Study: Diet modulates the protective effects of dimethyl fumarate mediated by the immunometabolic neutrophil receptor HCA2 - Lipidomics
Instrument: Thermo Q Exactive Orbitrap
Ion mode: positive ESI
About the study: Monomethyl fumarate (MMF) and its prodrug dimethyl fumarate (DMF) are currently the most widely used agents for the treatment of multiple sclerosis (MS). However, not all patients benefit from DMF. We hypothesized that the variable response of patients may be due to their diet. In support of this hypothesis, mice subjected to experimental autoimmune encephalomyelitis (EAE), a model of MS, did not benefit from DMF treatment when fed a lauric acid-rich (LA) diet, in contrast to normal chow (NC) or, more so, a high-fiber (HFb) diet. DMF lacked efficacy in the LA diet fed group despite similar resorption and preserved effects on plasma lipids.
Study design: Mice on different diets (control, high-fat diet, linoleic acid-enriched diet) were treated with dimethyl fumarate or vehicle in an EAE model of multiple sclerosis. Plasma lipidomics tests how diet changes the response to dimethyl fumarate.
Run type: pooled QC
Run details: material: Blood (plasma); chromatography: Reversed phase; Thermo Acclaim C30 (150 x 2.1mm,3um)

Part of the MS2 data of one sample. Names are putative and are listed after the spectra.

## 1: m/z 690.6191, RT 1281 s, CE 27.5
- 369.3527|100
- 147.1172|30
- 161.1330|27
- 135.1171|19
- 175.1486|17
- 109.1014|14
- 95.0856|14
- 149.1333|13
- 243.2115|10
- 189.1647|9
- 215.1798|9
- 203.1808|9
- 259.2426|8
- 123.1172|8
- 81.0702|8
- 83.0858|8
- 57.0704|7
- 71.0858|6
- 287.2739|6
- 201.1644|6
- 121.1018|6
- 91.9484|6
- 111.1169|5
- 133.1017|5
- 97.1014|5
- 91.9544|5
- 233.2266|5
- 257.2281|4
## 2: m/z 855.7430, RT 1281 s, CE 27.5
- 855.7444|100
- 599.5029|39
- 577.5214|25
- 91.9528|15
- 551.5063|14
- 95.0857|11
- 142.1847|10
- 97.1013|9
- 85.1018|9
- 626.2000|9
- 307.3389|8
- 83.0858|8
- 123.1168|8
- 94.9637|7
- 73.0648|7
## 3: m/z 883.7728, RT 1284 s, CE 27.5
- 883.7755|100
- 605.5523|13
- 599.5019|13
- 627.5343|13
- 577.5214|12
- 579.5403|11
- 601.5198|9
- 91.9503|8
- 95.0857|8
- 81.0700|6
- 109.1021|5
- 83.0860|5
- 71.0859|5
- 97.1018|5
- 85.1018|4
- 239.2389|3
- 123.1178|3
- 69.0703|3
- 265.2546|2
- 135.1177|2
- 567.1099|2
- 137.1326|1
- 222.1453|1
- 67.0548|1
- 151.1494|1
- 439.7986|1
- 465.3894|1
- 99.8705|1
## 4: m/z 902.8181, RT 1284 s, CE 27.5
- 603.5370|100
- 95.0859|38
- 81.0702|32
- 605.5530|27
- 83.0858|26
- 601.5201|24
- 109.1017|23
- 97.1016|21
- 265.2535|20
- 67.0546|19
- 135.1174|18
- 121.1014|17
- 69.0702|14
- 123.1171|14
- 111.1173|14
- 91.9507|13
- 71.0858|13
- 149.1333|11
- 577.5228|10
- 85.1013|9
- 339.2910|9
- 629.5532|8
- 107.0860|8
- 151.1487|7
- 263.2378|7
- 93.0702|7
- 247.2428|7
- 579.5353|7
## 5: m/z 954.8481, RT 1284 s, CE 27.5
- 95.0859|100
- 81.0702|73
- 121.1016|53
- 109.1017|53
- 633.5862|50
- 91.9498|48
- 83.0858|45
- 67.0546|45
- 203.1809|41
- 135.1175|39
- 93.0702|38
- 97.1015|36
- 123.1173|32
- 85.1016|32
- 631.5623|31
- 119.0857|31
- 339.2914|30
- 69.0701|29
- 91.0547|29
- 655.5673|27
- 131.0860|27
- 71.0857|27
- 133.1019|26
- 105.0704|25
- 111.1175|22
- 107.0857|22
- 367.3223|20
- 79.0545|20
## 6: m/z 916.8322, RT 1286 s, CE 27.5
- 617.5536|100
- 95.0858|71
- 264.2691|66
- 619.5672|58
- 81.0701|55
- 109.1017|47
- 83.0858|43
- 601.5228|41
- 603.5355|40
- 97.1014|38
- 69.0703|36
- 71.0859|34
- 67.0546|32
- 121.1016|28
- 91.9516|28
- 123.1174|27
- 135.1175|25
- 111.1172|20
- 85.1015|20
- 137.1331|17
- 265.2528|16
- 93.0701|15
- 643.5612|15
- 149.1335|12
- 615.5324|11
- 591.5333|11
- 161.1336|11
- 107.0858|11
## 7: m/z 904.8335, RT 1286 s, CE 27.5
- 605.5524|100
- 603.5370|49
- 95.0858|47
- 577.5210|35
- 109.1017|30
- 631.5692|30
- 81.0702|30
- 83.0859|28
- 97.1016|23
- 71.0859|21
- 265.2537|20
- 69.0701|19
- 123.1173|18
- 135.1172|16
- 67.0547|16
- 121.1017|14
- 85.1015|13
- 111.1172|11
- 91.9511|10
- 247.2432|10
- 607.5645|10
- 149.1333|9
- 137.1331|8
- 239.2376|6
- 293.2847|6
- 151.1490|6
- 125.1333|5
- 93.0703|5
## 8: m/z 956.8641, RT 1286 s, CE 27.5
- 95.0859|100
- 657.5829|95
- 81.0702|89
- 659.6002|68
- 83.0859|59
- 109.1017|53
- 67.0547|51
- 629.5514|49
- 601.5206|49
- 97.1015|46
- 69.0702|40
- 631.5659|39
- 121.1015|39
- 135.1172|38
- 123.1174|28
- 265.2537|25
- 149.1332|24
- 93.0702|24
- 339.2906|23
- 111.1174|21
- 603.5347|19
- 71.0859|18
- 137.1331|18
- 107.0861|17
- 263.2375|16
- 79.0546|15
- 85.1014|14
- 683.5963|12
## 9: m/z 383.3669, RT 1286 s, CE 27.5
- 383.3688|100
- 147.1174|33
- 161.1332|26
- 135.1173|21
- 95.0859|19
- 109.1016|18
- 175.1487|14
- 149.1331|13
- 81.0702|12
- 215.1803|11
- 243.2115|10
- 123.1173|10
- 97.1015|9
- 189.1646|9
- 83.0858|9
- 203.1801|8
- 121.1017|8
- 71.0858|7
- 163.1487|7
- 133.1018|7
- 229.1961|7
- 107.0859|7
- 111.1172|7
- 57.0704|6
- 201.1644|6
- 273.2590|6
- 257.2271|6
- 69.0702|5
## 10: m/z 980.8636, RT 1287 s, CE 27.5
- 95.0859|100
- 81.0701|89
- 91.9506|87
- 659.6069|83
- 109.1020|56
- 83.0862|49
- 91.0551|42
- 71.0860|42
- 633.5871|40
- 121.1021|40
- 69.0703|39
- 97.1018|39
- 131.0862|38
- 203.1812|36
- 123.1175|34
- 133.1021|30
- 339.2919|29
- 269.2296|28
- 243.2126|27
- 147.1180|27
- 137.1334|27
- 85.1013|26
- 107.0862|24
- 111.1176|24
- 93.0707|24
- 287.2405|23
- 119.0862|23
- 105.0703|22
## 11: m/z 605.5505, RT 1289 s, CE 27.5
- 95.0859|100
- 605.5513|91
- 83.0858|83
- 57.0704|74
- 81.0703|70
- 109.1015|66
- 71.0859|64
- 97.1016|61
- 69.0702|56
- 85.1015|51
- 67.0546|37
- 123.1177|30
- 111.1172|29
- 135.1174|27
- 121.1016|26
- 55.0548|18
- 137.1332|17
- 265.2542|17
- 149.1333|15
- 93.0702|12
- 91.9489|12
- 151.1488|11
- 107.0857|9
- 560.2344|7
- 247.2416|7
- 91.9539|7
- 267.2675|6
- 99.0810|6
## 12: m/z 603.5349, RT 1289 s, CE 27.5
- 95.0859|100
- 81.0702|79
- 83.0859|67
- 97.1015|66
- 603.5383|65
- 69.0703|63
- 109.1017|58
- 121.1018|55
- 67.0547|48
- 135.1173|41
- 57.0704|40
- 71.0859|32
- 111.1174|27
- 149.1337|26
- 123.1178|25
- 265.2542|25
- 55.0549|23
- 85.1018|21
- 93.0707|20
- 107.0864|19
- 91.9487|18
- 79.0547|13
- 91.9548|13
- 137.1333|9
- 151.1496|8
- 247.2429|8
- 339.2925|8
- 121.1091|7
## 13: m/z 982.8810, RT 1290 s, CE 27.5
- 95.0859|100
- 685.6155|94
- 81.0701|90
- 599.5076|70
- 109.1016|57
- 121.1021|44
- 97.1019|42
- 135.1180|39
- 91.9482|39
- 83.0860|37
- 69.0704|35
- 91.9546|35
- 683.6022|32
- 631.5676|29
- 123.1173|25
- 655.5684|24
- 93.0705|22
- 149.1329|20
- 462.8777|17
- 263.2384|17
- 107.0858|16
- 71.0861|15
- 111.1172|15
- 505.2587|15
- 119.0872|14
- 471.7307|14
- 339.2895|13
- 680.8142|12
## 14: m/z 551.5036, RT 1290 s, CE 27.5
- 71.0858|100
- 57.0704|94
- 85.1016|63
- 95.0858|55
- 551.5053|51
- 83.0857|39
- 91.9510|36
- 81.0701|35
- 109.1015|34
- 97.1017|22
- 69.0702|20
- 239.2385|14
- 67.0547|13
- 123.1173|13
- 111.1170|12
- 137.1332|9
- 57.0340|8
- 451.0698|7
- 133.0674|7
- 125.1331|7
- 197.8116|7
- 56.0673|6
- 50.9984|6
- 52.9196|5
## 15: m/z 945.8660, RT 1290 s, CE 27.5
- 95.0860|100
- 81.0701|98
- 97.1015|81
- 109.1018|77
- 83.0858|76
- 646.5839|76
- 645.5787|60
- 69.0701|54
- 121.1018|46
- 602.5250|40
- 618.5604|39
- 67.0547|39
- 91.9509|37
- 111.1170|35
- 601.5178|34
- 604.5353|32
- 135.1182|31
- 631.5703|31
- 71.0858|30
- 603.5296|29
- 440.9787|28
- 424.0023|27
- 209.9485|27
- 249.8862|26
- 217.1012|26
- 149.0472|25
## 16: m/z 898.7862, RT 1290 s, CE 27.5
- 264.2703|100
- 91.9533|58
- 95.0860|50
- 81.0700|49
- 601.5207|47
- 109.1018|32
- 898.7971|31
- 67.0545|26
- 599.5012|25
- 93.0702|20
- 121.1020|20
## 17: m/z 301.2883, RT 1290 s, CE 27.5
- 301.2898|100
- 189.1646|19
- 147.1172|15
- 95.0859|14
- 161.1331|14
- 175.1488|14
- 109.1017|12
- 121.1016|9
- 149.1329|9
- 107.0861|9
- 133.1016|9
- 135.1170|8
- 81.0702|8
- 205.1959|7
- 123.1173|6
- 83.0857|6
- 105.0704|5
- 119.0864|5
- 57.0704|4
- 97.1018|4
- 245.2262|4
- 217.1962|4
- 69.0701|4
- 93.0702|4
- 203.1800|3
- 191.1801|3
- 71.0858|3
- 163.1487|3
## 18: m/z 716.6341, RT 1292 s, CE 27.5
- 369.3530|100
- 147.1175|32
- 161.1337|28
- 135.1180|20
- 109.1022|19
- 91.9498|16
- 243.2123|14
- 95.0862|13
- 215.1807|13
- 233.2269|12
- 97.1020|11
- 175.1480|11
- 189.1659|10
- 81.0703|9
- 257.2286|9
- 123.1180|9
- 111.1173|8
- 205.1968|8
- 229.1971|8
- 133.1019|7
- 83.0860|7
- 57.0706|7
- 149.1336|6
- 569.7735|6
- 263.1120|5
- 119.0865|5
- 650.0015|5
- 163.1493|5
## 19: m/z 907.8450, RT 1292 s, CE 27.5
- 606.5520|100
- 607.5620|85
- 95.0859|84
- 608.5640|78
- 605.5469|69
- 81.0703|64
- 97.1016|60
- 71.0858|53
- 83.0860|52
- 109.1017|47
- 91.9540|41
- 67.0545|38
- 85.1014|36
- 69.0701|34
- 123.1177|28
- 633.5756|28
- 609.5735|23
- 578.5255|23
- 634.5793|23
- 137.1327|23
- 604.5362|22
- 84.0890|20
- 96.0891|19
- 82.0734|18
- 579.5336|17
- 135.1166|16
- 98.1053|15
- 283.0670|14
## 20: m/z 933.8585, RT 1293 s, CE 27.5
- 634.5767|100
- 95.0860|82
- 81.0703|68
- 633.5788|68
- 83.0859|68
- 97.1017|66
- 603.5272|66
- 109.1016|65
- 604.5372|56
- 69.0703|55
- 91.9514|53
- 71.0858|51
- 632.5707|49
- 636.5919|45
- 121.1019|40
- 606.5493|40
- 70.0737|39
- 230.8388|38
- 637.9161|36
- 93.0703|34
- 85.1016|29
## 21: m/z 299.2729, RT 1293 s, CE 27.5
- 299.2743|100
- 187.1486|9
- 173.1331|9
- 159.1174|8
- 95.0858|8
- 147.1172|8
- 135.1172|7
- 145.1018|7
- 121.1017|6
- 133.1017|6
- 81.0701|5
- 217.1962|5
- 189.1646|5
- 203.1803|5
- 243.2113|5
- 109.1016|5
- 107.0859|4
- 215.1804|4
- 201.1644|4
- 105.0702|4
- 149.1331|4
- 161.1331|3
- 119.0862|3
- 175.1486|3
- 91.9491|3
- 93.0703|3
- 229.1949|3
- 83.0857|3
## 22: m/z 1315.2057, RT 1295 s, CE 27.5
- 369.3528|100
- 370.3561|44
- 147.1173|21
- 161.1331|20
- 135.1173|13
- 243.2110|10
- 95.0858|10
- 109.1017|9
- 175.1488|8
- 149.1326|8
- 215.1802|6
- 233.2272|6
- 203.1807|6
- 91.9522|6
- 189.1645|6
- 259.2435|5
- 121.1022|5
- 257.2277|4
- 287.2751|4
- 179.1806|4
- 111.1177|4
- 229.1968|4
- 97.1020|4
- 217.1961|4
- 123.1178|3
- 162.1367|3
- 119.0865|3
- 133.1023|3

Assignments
1 (690.6191): [M+NH4]+ of CE 20:4, C47H76O2 (rule-based lipid annotation).
Fragment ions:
- 57.0704 C4H9+
- 71.0858 C5H11+
- 81.0702 C6H9+
- 83.0858 C6H11+
- 95.0856 C7H11+
- 97.1014 C7H13+
- 109.1014 C8H13+
- 111.1169 C8H15+
- 121.1018 C9H13+
- 123.1172 C9H15+
- 133.1017 C10H13+
- 135.1171 C10H15+
- 147.1172 C11H15+
- 149.1333 C11H17+
- 161.1330 C12H17+
- 175.1486 C13H19+
- 189.1647 C14H21+
- 201.1644 C15H21+
- 203.1808 C15H23+
- 215.1798 C16H23+
- 233.2266 C17H29+
- 243.2115 C18H27+
- 257.2281 C19H29+
- 259.2426 C19H31+
- 287.2739 C21H35+
- 369.3527 C27H45+
2 (855.7430): Best ion formula, uncertain: C55H99O6+.
Fragment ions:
- 73.0648 C4H9O+
- 83.0858 C6H11+
- 85.1018 C6H13+
- 95.0857 C7H11+
- 97.1013 C7H13+
- 123.1168 C9H15+
- 307.3389 C22H43+
- 551.5063 C35H67O4+
- 577.5214 C37H69O4+
- 599.5029 C39H67O4+
- 855.7444 C55H99O6+ precursor
3 (883.7728): Ion C55H104NaO6+, likely [M+Na]+ of C55H104O6; structure open. Class: Glycerolipids. (p = 0.93).
Fragment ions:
- 67.0548 C5H7+
- 69.0703 C5H9+
- 71.0859 C5H11+
- 81.0700 C6H9+
- 83.0860 C6H11+
- 85.1018 C6H13+
- 95.0857 C7H11+
- 97.1018 C7H13+
- 109.1021 C8H13+
- 123.1178 C9H15+
- 135.1177 C10H15+
- 137.1326 C10H17+
- 151.1494 C11H19+
- 239.2389 C16H31O+
- 265.2546 C18H33O+
- 579.5403 C37H71O4+
- 599.5019 C37H68NaO4+
- 627.5343 C39H72NaO4+
- 883.7755 C55H104NaO6+ precursor
4 (902.8181): Lipid: TG 54:3 (C57H104O6, [M+NH4]+).
Fragment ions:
- 67.0546 C5H7+
- 69.0702 C5H9+
- 71.0858 C5H11+
- 81.0702 C6H9+
- 83.0858 C6H11+
- 85.1013 C6H13+
- 93.0702 C7H9+
- 95.0859 C7H11+
- 97.1016 C7H13+
- 107.0860 C8H11+
- 109.1017 C8H13+
- 111.1173 C8H15+
- 121.1014 C9H13+
- 123.1171 C9H15+
- 135.1174 C10H15+
- 149.1333 C11H17+
- 151.1487 C11H19+
- 247.2428 C18H31+
- 263.2378 C18H31O+
- 265.2535 C18H33O+
- 339.2910 C21H39O3+
- 577.5228 C37H69O4+
- 579.5353 C37H71O4+
- 601.5201 C39H69O4+
- 603.5370 C39H71O4+
- 605.5530 C39H73O4+
- 629.5532 C41H73O4+
5 (954.8481): Lipid: TG 58:5 (C61H108O6, [M+NH4]+).
Fragment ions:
- 67.0546 C5H7+
- 69.0701 C5H9+
- 71.0857 C5H11+
- 79.0545 C6H7+
- 81.0702 C6H9+
- 83.0858 C6H11+
- 85.1016 C6H13+
- 91.0547 C7H7+
- 93.0702 C7H9+
- 95.0859 C7H11+
- 97.1015 C7H13+
- 105.0704 C8H9+
- 107.0857 C8H11+
- 109.1017 C8H13+
- 111.1175 C8H15+
- 119.0857 C9H11+
- 121.1016 C9H13+
- 123.1173 C9H15+
- 131.0860 C10H11+
- 133.1019 C10H13+
- 135.1175 C10H15+
- 203.1809 C15H23+
- 339.2914 C21H39O3+
- 367.3223 C23H43O3+
- 633.5862 C41H77O4+
- 655.5673 C43H75O4+
6 (916.8322): Composition C58H110NO6+; not identified further. Class: Glycerolipids.
Fragment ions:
- 67.0546 C5H7+
- 69.0703 C5H9+
- 71.0859 C5H11+
- 81.0701 C6H9+
- 83.0858 C6H11+
- 85.1015 C6H13+
- 93.0701 C7H9+
- 95.0858 C7H11+
- 97.1014 C7H13+
- 107.0858 C8H11+
- 109.1017 C8H13+
- 111.1172 C8H15+
- 121.1016 C9H13+
- 123.1174 C9H15+
- 135.1175 C10H15+
- 137.1331 C10H17+
- 149.1335 C11H17+
- 161.1336 C12H17+
- 264.2691 C18H34N+
- 265.2528 C18H33O+
- 591.5333 C38H71O4+
- 601.5228 C39H69O4+
- 603.5355 C39H71O4+
- 617.5536 C40H73O4+
- 619.5672 C40H75O4+
7 (904.8335): Level 3: TG 54:2 | C57H106O6 | [M+NH4]+. Only the total of carbons and double bonds is known.
Fragment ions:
- 67.0547 C5H7+
- 69.0701 C5H9+
- 71.0859 C5H11+
- 81.0702 C6H9+
- 83.0859 C6H11+
- 85.1015 C6H13+
- 93.0703 C7H9+
- 95.0858 C7H11+
- 97.1016 C7H13+
- 109.1017 C8H13+
- 111.1172 C8H15+
- 121.1017 C9H13+
- 123.1173 C9H15+
- 125.1333 C9H17+
- 135.1172 C10H15+
- 137.1331 C10H17+
- 149.1333 C11H17+
- 151.1490 C11H19+
- 239.2376 C16H31O+
- 247.2432 C18H31+
- 265.2537 C18H33O+
- 293.2847 C20H37O+
- 577.5210 C37H69O4+
- 603.5370 C39H71O4+
- 605.5524 C39H73O4+
- 607.5645 C39H75O4+
- 631.5692 C41H75O4+
8 (956.8641): triacylglycerol; TG 58:4; C61H110O6; [M+NH4]+.
Fragment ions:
- 67.0547 C5H7+
- 69.0702 C5H9+
- 71.0859 C5H11+
- 79.0546 C6H7+
- 81.0702 C6H9+
- 83.0859 C6H11+
- 85.1014 C6H13+
- 93.0702 C7H9+
- 95.0859 C7H11+
- 97.1015 C7H13+
- 107.0861 C8H11+
- 109.1017 C8H13+
- 111.1174 C8H15+
- 121.1015 C9H13+
- 123.1174 C9H15+
- 135.1172 C10H15+
- 137.1331 C10H17+
- 149.1332 C11H17+
- 263.2375 C18H31O+
- 265.2537 C18H33O+
- 339.2906 C21H39O3+
- 601.5206 C39H69O4+
- 603.5347 C39H71O4+
- 629.5514 C41H73O4+
- 631.5659 C41H75O4+
- 657.5829 C43H77O4+
- 659.6002 C43H79O4+
- 683.5963 C45H79O4+
9 (383.3669): Composition C28H47+; not identified further. (p = 1.00).
Fragment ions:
- 57.0704 C4H9+
- 69.0702 C5H9+
- 71.0858 C5H11+
- 81.0702 C6H9+
- 83.0858 C6H11+
- 95.0859 C7H11+
- 97.1015 C7H13+
- 107.0859 C8H11+
- 109.1016 C8H13+
- 111.1172 C8H15+
- 121.1017 C9H13+
- 123.1173 C9H15+
- 133.1018 C10H13+
- 135.1173 C10H15+
- 147.1174 C11H15+
- 149.1331 C11H17+
- 161.1332 C12H17+
- 163.1487 C12H19+
- 175.1487 C13H19+
- 189.1646 C14H21+
- 201.1644 C15H21+
- 203.1801 C15H23+
- 215.1803 C16H23+
- 229.1961 C17H25+
- 243.2115 C18H27+
- 257.2271 C19H29+
- 273.2590 C20H33+
- 383.3688 C28H47+ precursor
Possible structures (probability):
- Campesterol, CC(C)C(C)CCC(C)C1CCC2C3CC=C4CC(O)CCC4(C)C3CCC12C as [M+H-H2O]+ 0.26
- 6alpha-hydroxycampestanol, CC(C)C(C)CCC(C)C1CCC2C3CC(O)C4CC(O)CCC4(C)C3CCC12C as [M+H-2H2O]+ 0.04
- other 0.70
10 (980.8636): Composition C63H114NO6+; not identified further. (p = 0.93).
Fragment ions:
- 69.0703 C5H9+
- 71.0860 C5H11+
- 81.0701 C6H9+
- 83.0862 C6H11+
- 85.1013 C6H13+
- 91.0551 C7H7+
- 93.0707 C7H9+
- 95.0859 C7H11+
- 97.1018 C7H13+
- 105.0703 C8H9+
- 107.0862 C8H11+
- 109.1020 C8H13+
- 111.1176 C8H15+
- 119.0862 C9H11+
- 121.1021 C9H13+
- 123.1175 C9H15+
- 131.0862 C10H11+
- 133.1021 C10H13+
- 137.1334 C10H17+
- 147.1180 C11H15+
- 203.1812 C15H23+
- 243.2126 C18H27+
- 339.2919 C21H39O3+
11 (605.5505): Composition C39H73O4+; not identified further. Class: Glycerolipids.
Fragment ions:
- 55.0548 C4H7+
- 57.0704 C4H9+
- 67.0546 C5H7+
- 69.0702 C5H9+
- 71.0859 C5H11+
- 81.0703 C6H9+
- 83.0858 C6H11+
- 85.1015 C6H13+
- 93.0702 C7H9+
- 95.0859 C7H11+
- 97.1016 C7H13+
- 99.0810 C6H11O+
- 107.0857 C8H11+
- 109.1015 C8H13+
- 111.1172 C8H15+
- 121.1016 C9H13+
- 123.1177 C9H15+
- 135.1174 C10H15+
- 137.1332 C10H17+
- 149.1333 C11H17+
- 151.1488 C11H19+
- 247.2416 C18H31+
- 265.2542 C18H33O+
- 267.2675 C18H35O+
- 605.5513 C39H73O4+ precursor
12 (603.5349): Ion C39H71O4+, likely [M+H-H2O]+ of C39H72O5; structure open. (p = 0.91).
Fragment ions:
- 55.0549 C4H7+
- 57.0704 C4H9+
- 67.0547 C5H7+
- 69.0703 C5H9+
- 71.0859 C5H11+
- 79.0547 C6H7+
- 81.0702 C6H9+
- 83.0859 C6H11+
- 85.1018 C6H13+
- 93.0707 C7H9+
- 95.0859 C7H11+
- 97.1015 C7H13+
- 107.0864 C8H11+
- 109.1017 C8H13+
- 111.1174 C8H15+
- 121.1018 C9H13+
- 123.1178 C9H15+
- 135.1173 C10H15+
- 137.1333 C10H17+
- 149.1337 C11H17+
- 151.1496 C11H19+
- 247.2429 C18H31+
- 265.2542 C18H33O+
- 339.2925 C21H39O3+
- 603.5383 C39H71O4+ precursor
13 (982.8810): [M+NH4]+ of TG 60:5, C63H112O6 (rule-based lipid annotation).
Fragment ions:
- 69.0704 C5H9+
- 71.0861 C5H11+
- 81.0701 C6H9+
- 83.0860 C6H11+
- 93.0705 C7H9+
- 95.0859 C7H11+
- 97.1019 C7H13+
- 107.0858 C8H11+
- 109.1016 C8H13+
- 111.1172 C8H15+
- 121.1021 C9H13+
- 123.1173 C9H15+
- 135.1180 C10H15+
- 149.1329 C11H17+
- 263.2384 C18H31O+
- 339.2895 C21H39O3+
- 599.5076 C39H67O4+
- 631.5676 C41H75O4+
- 655.5684 C43H75O4+
- 683.6022 C45H79O4+
- 685.6155 C45H81O4+
14 (551.5036): Composition C35H67O4+; not identified further. Class: Glycerolipids. (p = 1.00).
Fragment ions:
- 57.0340 C3H5O+
- 57.0704 C4H9+
- 67.0547 C5H7+
- 69.0702 C5H9+
- 71.0858 C5H11+
- 81.0701 C6H9+
- 83.0857 C6H11+
- 85.1016 C6H13+
- 95.0858 C7H11+
- 97.1017 C7H13+
- 109.1015 C8H13+
- 111.1170 C8H15+
- 123.1173 C9H15+
- 125.1331 C9H17+
- 137.1332 C10H17+
- 239.2385 C16H31O+
- 551.5053 C35H67O4+ precursor
15 (945.8660): Composition C59H113N2O6+; not identified further. Another ion of the same compound would help confirm this. (p = 0.93).
Fragment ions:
- 67.0547 C5H7+
- 69.0701 C5H9+
- 71.0858 C5H11+
- 81.0701 C6H9+
- 83.0858 C6H11+
- 95.0860 C7H11+
- 97.1015 C7H13+
- 109.1018 C8H13+
- 111.1170 C8H15+
- 121.1018 C9H13+
- 135.1182 C10H15+
- 149.0472 C8H7NO2+•
- 217.1012 C17H13+
- 603.5296 C34H71N2O6+
- 604.5353 C38H70NO4+
- 631.5703 C41H75O4+
- 645.5787 C37H77N2O6+
- 646.5839 C41H76NO4+
16 (898.7862): Composition C57H104NO6+; not identified further. (p = 1.00).
Fragment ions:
- 67.0545 C5H7+
- 81.0700 C6H9+
- 93.0702 C7H9+
- 95.0860 C7H11+
- 109.1018 C8H13+
- 121.1020 C9H13+
- 264.2703 C18H34N+
- 601.5207 C39H69O4+
- 898.7971 C57H104NO6+ precursor
17 (301.2883): Composition C22H37+; not identified further.
Fragment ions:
- 57.0704 C4H9+
- 69.0701 C5H9+
- 71.0858 C5H11+
- 81.0702 C6H9+
- 83.0857 C6H11+
- 93.0702 C7H9+
- 95.0859 C7H11+
- 97.1018 C7H13+
- 105.0704 C8H9+
- 107.0861 C8H11+
- 109.1017 C8H13+
- 119.0864 C9H11+
- 121.1016 C9H13+
- 123.1173 C9H15+
- 133.1016 C10H13+
- 135.1170 C10H15+
- 147.1172 C11H15+
- 149.1329 C11H17+
- 161.1331 C12H17+
- 163.1487 C12H19+
- 175.1488 C13H19+
- 189.1646 C14H21+
- 191.1801 C14H23+
- 203.1800 C15H23+ (C7H14 lost)
- 205.1959 C15H25+ (C7H12 lost)
- 217.1962 C16H25+ (C6H12 lost)
- 245.2262 C18H29+ (C4H8 lost)
- 301.2898 C22H37+ precursor
18 (716.6341): Lipid: CE 22:5 (C49H78O2, [M+NH4]+).
Fragment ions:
- 57.0706 C4H9+
- 81.0703 C6H9+
- 83.0860 C6H11+
- 95.0862 C7H11+
- 97.1020 C7H13+
- 109.1022 C8H13+
- 111.1173 C8H15+
- 119.0865 C9H11+
- 123.1180 C9H15+
- 133.1019 C10H13+
- 135.1180 C10H15+
- 147.1175 C11H15+
- 149.1336 C11H17+
- 161.1337 C12H17+
- 163.1493 C12H19+
- 175.1480 C13H19+
- 205.1968 C15H25+
- 215.1807 C16H23+
- 229.1971 C17H25+
- 233.2269 C17H29+
- 243.2123 C18H27+
- 257.2286 C19H29+
- 369.3530 C27H45+
19 (907.8450): Composition C56H111N2O6+; not identified further. Another ion of the same compound would help confirm this. (p = 0.96).
Fragment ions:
- 67.0545 C5H7+
- 69.0701 C5H9+
- 71.0858 C5H11+
- 81.0703 C6H9+
- 83.0860 C6H11+
- 85.1014 C6H13+
- 95.0859 C7H11+
- 97.1016 C7H13+
- 109.1017 C8H13+
- 123.1177 C9H15+
- 135.1166 C10H15+
- 137.1327 C10H17+
- 579.5336 C37H71O4+
- 605.5469 C34H73N2O6+
- 606.5520 C38H72NO4+
- 608.5640 C38H74NO4+
- 633.5756 C36H77N2O6+
- 634.5793 C40H76NO4+
20 (933.8585): Composition C58H113N2O6+; not identified further. Another ion of the same compound would help confirm this.
Fragment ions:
- 69.0703 C5H9+
- 71.0858 C5H11+
- 81.0703 C6H9+
- 83.0859 C6H11+
- 85.1016 C6H13+
- 93.0703 C7H9+
- 95.0860 C7H11+
- 97.1017 C7H13+
- 109.1016 C8H13+
- 121.1019 C9H13+
- 603.5272 C38H69NO4+•
- 606.5493 C38H72NO4+
- 633.5788 C36H77N2O6+
- 634.5767 C40H76NO4+
- 636.5919 C40H78NO4+
21 (299.2729): Composition C22H35+; not identified further.
Fragment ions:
- 81.0701 C6H9+
- 83.0857 C6H11+
- 93.0703 C7H9+
- 95.0858 C7H11+
- 105.0702 C8H9+
- 107.0859 C8H11+
- 109.1016 C8H13+
- 119.0862 C9H11+
- 121.1017 C9H13+
- 133.1017 C10H13+
- 135.1172 C10H15+
- 145.1018 C11H13+
- 147.1172 C11H15+
- 149.1331 C11H17+
- 159.1174 C12H15+
- 161.1331 C12H17+
- 173.1331 C13H17+
- 175.1486 C13H19+
- 187.1486 C14H19+
- 189.1646 C14H21+
- 201.1644 C15H21+ (C7H14 lost)
- 203.1803 C15H23+ (C7H12 lost)
- 215.1804 C16H23+ (C6H12 lost)
- 217.1962 C16H25+ (C6H10 lost)
- 229.1949 C17H25+ (C5H10 lost)
- 243.2113 C18H27+ (C4H8 lost)
- 299.2743 C22H35+ precursor
22 (1315.2057): [2M+NH4]+ of CE 18:2, C45H76O2. Another ion of the same compound would help confirm this. (p = 0.91).
Fragment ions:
- 95.0858 C7H11+
- 109.1017 C8H13+
- 121.1022 C9H13+
- 135.1173 C10H15+
- 147.1173 C11H15+
- 149.1326 C11H17+
- 161.1331 C12H17+
- 175.1488 C13H19+
- 179.1806 C13H23+
- 189.1645 C14H21+
- 203.1807 C15H23+
- 215.1802 C16H23+
- 233.2272 C17H29+
- 243.2110 C18H27+
- 257.2277 C19H29+
- 259.2435 C19H31+
- 287.2751 C21H35+
- 369.3528 C27H45+
